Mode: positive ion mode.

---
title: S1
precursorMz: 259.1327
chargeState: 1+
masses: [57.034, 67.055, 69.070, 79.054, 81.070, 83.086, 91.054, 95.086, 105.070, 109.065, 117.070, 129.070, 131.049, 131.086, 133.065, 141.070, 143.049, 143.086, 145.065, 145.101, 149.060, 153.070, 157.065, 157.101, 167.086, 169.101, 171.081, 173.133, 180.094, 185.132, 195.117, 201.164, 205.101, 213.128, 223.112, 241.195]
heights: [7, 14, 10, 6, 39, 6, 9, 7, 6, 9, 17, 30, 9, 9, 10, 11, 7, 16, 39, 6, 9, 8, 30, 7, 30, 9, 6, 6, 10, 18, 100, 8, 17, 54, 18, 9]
ion: ["C3H5O+", "C5H7+ (C11H12O3 lost)", "C5H9+ (C11H10O3 lost)", "C6H7+ (C10H12O3 lost)", "C6H9+ (C10H10O3 lost)", "C6H11+ (C10H8O3 lost)", "C7H7+ (C9H12O3 lost)", "C7H11+ (C9H8O3 lost)", "C8H9+ (C8H10O3 lost)", "C7H9O+ (C9H10O2 lost)", "C9H9+ (C7H10O3 lost)", "C10H9+ (C6H10O3 lost)", "C9H7O+ (C7H12O2 lost)", "C10H11+ (C6H8O3 lost)", "C9H9O+ (C7H10O2 lost)", "C11H9+ (C5H10O3 lost)", "C10H7O+ (C6H12O2 lost)", "C11H11+ (C5H8O3 lost)", "C10H9O+ (C6H10O2 lost)", "C11H13+ (C5H6O3 lost)", "C9H9O2+ (C7H10O lost)", "C12H9+ (C4H10O3 lost)", "C11H9O+ (C5H10O2 lost)", "C12H13+ (C4H6O3 lost)", "C13H11+ (C3H8O3 lost)", "C13H13+ (C3H6O3 lost)", "C12H11O+ (C4H8O2 lost)", "C13H17+ (C3H2O3 lost)", null, "C14H17+ (C2H2O3 lost)", "C15H15+ (CH2O2 + H2O lost)", null, "C16H13+ (3 H2O lost)", "C15H17O+ (CH2O2 lost)", "C16H15O+ (2 H2O lost)", null]
Assignment: Ion formula C16H19O3+; adduct and structure open. RT = 251 s

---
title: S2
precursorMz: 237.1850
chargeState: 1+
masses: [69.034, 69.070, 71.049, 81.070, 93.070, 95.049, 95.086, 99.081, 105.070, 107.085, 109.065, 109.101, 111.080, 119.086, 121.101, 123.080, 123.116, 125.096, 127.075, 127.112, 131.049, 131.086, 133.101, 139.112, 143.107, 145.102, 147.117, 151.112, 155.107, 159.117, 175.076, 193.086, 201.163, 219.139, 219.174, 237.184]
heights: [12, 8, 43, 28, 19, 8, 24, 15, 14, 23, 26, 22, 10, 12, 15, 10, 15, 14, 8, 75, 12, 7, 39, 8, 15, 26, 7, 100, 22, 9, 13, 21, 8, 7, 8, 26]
ion: ["C4H5O+ (C11H20O lost)", "C5H9+ (C10H16O2 lost)", "C4H7O+ (C11H18O lost)", "C6H9+ (C9H16O2 lost)", "C7H9+ (C8H16O2 lost)", "C6H7O+ (C9H18O lost)", "C7H11+ (C8H14O2 lost)", "C6H11O+ (C9H14O lost)", "C8H9+ (C7H16O2 lost)", "C8H11+ (C7H14O2 lost)", "C7H9O+ (C8H16O lost)", "C8H13+ (C7H12O2 lost)", "C7H11O+ (C8H14O lost)", "C9H11+ (C6H14O2 lost)", "C9H13+ (C6H12O2 lost)", "C8H11O+ (C7H14O lost)", "C9H15+ (C6H10O2 lost)", "C8H13O+ (C7H12O lost)", "C7H11O2+ (C8H14 lost)", "C8H15O+ (C7H10O lost)", null, null, "C10H13+ (C5H12O2 lost)", "C9H15O+ (C6H10O lost)", "C8H15O2+ (C7H10 lost)", null, "C11H15+ (C4H10O2 lost)", "C10H15O+ (C5H10O lost)", "C9H15O2+ (C6H10 lost)", "C12H15+ (C3H10O2 lost)", null, null, "C15H21+ (2 H2O lost)", null, "C15H23O+ (H2O lost)", "C15H25O2+ (precursor)"]
Assignment: Ion formula C15H25O2+; adduct and structure open. RT = 255 s

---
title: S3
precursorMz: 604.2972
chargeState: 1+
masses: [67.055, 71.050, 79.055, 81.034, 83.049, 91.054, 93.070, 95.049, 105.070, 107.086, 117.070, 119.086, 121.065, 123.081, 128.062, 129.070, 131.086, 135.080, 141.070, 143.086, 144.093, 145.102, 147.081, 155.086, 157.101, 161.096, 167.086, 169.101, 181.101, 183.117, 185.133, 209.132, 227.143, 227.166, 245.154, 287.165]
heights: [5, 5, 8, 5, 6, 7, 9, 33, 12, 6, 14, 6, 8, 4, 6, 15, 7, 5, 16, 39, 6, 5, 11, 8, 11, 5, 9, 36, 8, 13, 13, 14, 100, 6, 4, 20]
ion: ["C5H7+", "C4H7O+", "C6H7+", "C5H5O+", "C5H7O+", "C7H7+", "C7H9+", "C6H7O+", "C8H9+", "C8H11+", "C9H9+", "C9H11+", "C8H9O+", "C8H11O+", null, "C10H9+", "C10H11+", "C9H11O+", "C11H9+", "C11H11+", null, "C11H13+", "C10H11O+", "C12H11+", "C12H13+", "C11H13O+", "C13H11+", "C13H13+", "C14H13+", "C14H15+", "C14H17+", "C16H17+", "C16H19O+", null, "C16H21O2+", "C18H23O3+"]
Assignment: Likely formula C28H42O13 ([M+NH4]+, ion C28H46NO13+). RT = 256 s

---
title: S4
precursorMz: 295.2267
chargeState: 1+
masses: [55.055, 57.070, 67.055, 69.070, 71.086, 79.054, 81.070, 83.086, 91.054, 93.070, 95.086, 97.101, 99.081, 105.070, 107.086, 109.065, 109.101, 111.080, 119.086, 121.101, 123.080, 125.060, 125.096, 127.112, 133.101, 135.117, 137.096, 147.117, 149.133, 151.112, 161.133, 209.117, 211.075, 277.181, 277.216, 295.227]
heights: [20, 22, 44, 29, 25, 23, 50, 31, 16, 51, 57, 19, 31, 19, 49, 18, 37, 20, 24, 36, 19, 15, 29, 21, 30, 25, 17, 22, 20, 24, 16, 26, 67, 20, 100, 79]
ion: ["C4H7+", "C4H9+", "C5H7+", "C5H9+", "C5H11+", "C6H7+", "C6H9+", "C6H11+", "C7H7+", "C7H9+", "C7H11+", "C7H13+ (C11H18O3 lost)", "C6H11O+ (C12H20O2 lost)", "C8H9+ (C10H22O3 lost)", "C8H11+ (C10H20O3 lost)", "C7H9O+ (C11H22O2 lost)", "C8H13+ (C10H18O3 lost)", "C7H11O+ (C11H20O2 lost)", "C9H11+ (C9H20O3 lost)", "C9H13+ (C9H18O3 lost)", "C8H11O+ (C10H20O2 lost)", "C7H9O2+ (C11H22O lost)", "C8H13O+ (C10H18O2 lost)", "C8H15O+ (C10H16O2 lost)", "C10H13+ (C8H18O3 lost)", "C10H15+ (C8H16O3 lost)", "C9H13O+ (C9H18O2 lost)", "C11H15+ (C7H16O3 lost)", "C11H17+ (C7H14O3 lost)", "C10H15O+ (C8H16O2 lost)", "C12H17+ (C6H14O3 lost)", "C12H17O3+ (C6H14 lost)", null, null, "C18H29O2+ (H2O lost)", "C18H31O3+ (precursor)"]
Assignment: Ion formula C18H31O3+; adduct and structure open. RT = 253 s

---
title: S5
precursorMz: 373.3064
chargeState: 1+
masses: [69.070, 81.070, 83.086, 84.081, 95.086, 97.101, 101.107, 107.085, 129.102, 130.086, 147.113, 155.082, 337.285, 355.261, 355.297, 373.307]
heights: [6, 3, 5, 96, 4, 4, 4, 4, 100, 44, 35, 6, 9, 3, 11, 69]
ion: ["C5H9+", null, "C6H11+", "C5H10N+", null, "C7H13+", "C5H13N2+", null, "C6H13N2O+", "C6H12NO2+", "C6H15N2O2+", "C7H11N2O2+", "C20H37N2O2+ (2 H2O lost)", null, "C20H39N2O3+ (H2O lost)", "C20H41N2O4+ (precursor)"]
Assignment: Likely formula C20H40N2O4 ([M+H]+, ion C20H41N2O4+). Likely class: Carboxylic acids and derivatives. RT = 256 s.
Candidates for C20H40N2O4 [M+H]+, with the chance of each: 3-hydroxytetradecanoyl lysine, CCCCCCCCCCCC(O)CC(=O)NC(CCCCN)C(=O)O (in silico) 0.12; not listed 0.88

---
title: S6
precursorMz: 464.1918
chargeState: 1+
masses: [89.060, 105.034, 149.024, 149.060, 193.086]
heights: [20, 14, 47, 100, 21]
ion: ["C4H9O2+", "C7H5O+", "C8H5O3+", "C9H9O2+", "C11H13O3+"]
Assignment: Likely formula C23H26O9 ([M+NH4]+, ion C23H30NO9+). Likely class: Benzene and substituted derivatives. RT = 252 s.
Candidates for C23H26O9 [M+NH4]+, with the chance of each: O=C(OCCOCCOC(=O)c1ccccc1C(=O)OCCOCCO)c1ccccc1 (in silico) 0.23; not listed 0.77

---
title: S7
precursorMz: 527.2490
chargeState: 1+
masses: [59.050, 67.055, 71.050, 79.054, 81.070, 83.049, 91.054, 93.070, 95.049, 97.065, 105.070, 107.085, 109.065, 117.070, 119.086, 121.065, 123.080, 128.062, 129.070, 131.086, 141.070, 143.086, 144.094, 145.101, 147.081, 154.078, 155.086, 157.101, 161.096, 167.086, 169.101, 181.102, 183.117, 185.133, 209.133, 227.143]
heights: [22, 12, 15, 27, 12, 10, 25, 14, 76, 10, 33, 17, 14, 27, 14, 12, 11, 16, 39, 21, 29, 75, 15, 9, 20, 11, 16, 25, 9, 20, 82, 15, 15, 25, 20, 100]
ion: ["C3H7O+", "C5H7+", "C4H7O+", "C6H7+", "C6H9+", "C5H7O+", "C7H7+", "C7H9+", "C6H7O+", "C6H9O+", "C8H9+", "C8H11+", "C7H9O+", "C9H9+", "C9H11+", "C8H9O+", "C8H11O+", "C10H8+•", "C10H9+", "C10H11+", "C11H9+", "C11H11+", "C11H12+•", "C11H13+", "C10H11O+", "C12H10+•", "C12H11+", "C12H13+", "C11H13O+", "C13H11+", "C13H13+", "C14H13+", "C14H15+", "C14H17+", "C16H17+", "C16H19O+"]
Assignment: Ion formula C26H39O11+; adduct and structure open. RT = 255 s

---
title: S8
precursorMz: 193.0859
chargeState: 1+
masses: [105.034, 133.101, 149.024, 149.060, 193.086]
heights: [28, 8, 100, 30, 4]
ion: ["C7H5O+ (C4H8O2 lost)", null, "C8H5O3+ (C3H8 lost)", "C9H9O2+ (C2H4O lost)", "C11H13O3+ (precursor)"]
Assignment: Ion formula C11H13O3+; adduct and structure open. RT = 252 s.
Candidates for C11H14O4 [M+H-H2O]+, with the chance of each: 2-(2-Hydroxyethoxy)ethyl benzoate, O=C(OCCOCCO)c1ccccc1 0.36; not listed 0.64

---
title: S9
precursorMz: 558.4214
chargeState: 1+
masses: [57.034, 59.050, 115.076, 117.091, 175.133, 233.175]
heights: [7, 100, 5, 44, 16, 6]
ion: ["C3H5O+", "C3H7O+", "C6H11O2+", "C6H13O2+", "C9H19O3+", "C12H25O4+"]
Assignment: [M+NH4]+ of C27H56O10: PPG (9), CC(O)COC(C)COC(C)COC(C)COC(C)COC(C)COC(C)COC(C)COC(C)CO. Likely class: Organooxygen compounds. RT = 255 s.
Candidates for C27H56O10 [M+NH4]+, with the chance of each: PPG (9), CC(O)COC(C)COC(C)COC(C)COC(C)COC(C)COC(C)COC(C)COC(C)CO 0.97; not listed 0.03

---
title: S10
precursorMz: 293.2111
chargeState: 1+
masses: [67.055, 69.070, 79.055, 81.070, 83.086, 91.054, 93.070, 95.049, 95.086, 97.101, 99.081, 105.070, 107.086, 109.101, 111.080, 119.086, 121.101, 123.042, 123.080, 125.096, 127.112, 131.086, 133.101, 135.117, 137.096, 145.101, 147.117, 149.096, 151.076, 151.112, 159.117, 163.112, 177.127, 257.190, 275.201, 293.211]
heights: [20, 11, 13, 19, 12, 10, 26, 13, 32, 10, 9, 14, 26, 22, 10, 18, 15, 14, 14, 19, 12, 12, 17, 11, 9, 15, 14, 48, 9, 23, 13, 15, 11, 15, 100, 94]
ion: ["C5H7+", "C5H9+", "C6H7+", "C6H9+", "C6H11+", "C7H7+", "C7H9+", "C6H7O+ (C12H22O2 lost)", "C7H11+ (C11H18O3 lost)", "C7H13+ (C11H16O3 lost)", "C6H11O+ (C12H18O2 lost)", "C8H9+ (C10H20O3 lost)", "C8H11+ (C10H18O3 lost)", "C8H13+ (C10H16O3 lost)", "C7H11O+ (C11H18O2 lost)", "C9H11+ (C9H18O3 lost)", "C9H13+ (C9H16O3 lost)", null, "C8H11O+ (C10H18O2 lost)", "C8H13O+ (C10H16O2 lost)", "C8H15O+ (C10H14O2 lost)", "C10H11+ (C8H18O3 lost)", "C10H13+ (C8H16O3 lost)", "C10H15+ (C8H14O3 lost)", "C9H13O+ (C9H16O2 lost)", "C11H13+ (C7H16O3 lost)", "C11H15+ (C7H14O3 lost)", "C10H13O+ (C8H16O2 lost)", "C9H11O2+ (C9H18O lost)", "C10H15O+ (C8H14O2 lost)", "C12H15+ (C6H14O3 lost)", "C11H15O+ (C7H14O2 lost)", "C12H17O+ (C6H12O2 lost)", "C18H25O+ (2 H2O lost)", "C18H27O2+ (H2O lost)", "C18H29O3+ (precursor)"]
Assignment: Ion formula C18H29O3+; adduct and structure open. Likely class: Fatty Acyls. RT = 254 s

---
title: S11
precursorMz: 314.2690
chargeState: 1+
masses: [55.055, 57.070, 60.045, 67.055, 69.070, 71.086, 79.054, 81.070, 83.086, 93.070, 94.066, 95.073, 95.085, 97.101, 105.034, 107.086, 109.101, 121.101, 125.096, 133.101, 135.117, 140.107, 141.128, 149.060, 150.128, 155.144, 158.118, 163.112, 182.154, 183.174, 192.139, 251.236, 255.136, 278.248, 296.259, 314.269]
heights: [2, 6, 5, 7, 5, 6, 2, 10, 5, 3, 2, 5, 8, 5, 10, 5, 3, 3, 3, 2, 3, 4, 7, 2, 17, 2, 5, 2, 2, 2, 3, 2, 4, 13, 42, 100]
ion: ["C4H7+", "C4H9+", "C2H6NO+", "C5H7+", "C5H9+", "C5H11+", "C6H7+", "C6H9+", "C6H11+", "C7H9+", "C6H8N+", null, "C7H11+", "C7H13+", "C7H5O+", "C8H11+", "C8H13+", "C9H13+ (C9H23NO3 lost)", "C8H13O+ (C10H23NO2 lost)", "C10H13+ (C8H23NO3 lost)", "C10H15+ (C8H21NO3 lost)", "C8H14NO+ (C10H22O2 lost)", "C9H17O+ (C9H19NO2 lost)", null, "C10H16N+ (C8H20O3 lost)", "C10H19O+ (C8H17NO2 lost)", "C8H16NO2+ (C10H20O lost)", "C11H15O+ (C7H21NO2 lost)", "C11H20NO+ (C7H16O2 lost)", null, null, "C17H31O+ (CH5NO2 lost)", null, "C18H32NO+ (2 H2O lost)", "C18H34NO2+ (H2O lost)", "C18H36NO3+ (precursor)"]
Assignment: Ion formula C18H36NO3+; adduct and structure open. RT = 252 s

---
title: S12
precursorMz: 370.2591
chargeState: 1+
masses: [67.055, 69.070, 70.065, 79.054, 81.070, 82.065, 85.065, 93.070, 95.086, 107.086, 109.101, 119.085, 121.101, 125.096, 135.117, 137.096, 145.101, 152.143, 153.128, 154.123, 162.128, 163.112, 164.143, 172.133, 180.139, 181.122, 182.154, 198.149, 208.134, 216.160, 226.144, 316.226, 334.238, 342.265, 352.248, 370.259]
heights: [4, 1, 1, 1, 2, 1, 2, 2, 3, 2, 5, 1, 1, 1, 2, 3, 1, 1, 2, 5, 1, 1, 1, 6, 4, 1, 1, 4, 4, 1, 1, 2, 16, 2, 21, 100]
ion: ["C5H7+", "C5H9+", "C4H8N+", "C6H7+", "C6H9+", "C5H8N+", "C5H9O+", "C7H9+", "C7H11+", "C8H11+", "C8H13+", "C9H11+", "C9H13+", "C8H13O+", "C10H15+", "C9H13O+", "C11H13+", "C10H18N+", "C10H17O+", "C9H16NO+", "C11H16N+", "C11H15O+", "C11H18N+", "C9H18NO2+ (C11H18O3 lost)", "C11H18NO+ (C9H18O4 lost)", "C11H17O2+ (C9H19NO3 lost)", "C11H20NO+ (C9H16O4 lost)", "C11H20NO2+ (C9H16O3 lost)", "C12H18NO2+ (C8H18O3 lost)", "C11H22NO3+ (C9H14O2 lost)", "C12H20NO3+ (C8H16O2 lost)", "C20H30NO2+ (3 H2O lost)", "C20H32NO3+ (2 H2O lost)", "C19H36NO4+ (CO lost)", "C20H34NO4+ (H2O lost)", "C20H36NO5+ (precursor)"]
Assignment: Ion formula C20H36NO5+; adduct and structure open. RT = 250 s

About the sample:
Organism or sample type: Homo sapiens
Mass spectrometer: Q Exactive
Study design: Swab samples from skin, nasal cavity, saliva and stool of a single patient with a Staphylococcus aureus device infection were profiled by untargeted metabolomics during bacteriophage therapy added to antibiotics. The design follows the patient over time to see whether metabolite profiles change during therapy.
This injection: material: saliva swab; extract: methanol-water (4:1); time: day 1; method: C18 reverse phase, positive ESI, Q Exactive; treatment: bacteriophage therapy with antibiotics; clinical group: Staphylococcus aureus device infection
Dataset: Bacteriophage
Accession: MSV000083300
